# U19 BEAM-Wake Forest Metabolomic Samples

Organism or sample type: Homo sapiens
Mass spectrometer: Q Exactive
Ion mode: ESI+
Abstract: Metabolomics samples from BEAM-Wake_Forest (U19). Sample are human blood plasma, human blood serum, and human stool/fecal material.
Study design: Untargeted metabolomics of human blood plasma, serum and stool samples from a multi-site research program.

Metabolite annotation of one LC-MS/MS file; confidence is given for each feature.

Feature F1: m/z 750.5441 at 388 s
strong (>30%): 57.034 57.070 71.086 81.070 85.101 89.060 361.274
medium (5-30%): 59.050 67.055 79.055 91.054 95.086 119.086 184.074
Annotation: The ion is C43H77NO7P+. Likely class: Glycerophospholipids.
Peak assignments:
  361.274 C23H37O3+
  184.074 C5H15NO4P+
  119.086 C9H11+
  95.086 C7H11+
  91.054 C7H7+
  85.101 C6H13+
  81.070 C6H9+
  79.055 C6H7+
  71.086 C5H11+
  67.055 C5H7+
  59.050 C3H7O+
  57.070 C4H9+
  57.034 C3H5O+

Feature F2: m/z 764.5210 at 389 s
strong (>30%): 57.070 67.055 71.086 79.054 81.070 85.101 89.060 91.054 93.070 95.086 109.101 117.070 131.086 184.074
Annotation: The ion is C43H75NO8P+. Likely class: Glycerophospholipids.
Peak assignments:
  184.074 C5H15NO4P+
  131.086 C10H11+
  117.070 C9H9+
  109.101 C8H13+
  95.086 C7H11+
  93.070 C7H9+
  91.054 C7H7+
  85.101 C6H13+
  81.070 C6H9+
  79.054 C6H7+
  71.086 C5H11+
  67.055 C5H7+
  57.070 C4H9+

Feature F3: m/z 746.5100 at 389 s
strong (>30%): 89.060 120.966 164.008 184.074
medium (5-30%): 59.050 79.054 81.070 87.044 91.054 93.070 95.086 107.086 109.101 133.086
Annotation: Precursor ion composition C43H73NO7P+; no structure assigned.
Peak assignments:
  184.074 C5H15NO4P+
  109.101 C8H13+
  107.086 C8H11+
  95.086 C7H11+
  93.070 C7H9+
  91.054 C7H7+
  87.044 C4H7O2+
  81.070 C6H9+
  79.054 C6H7+
  59.050 C3H7O+
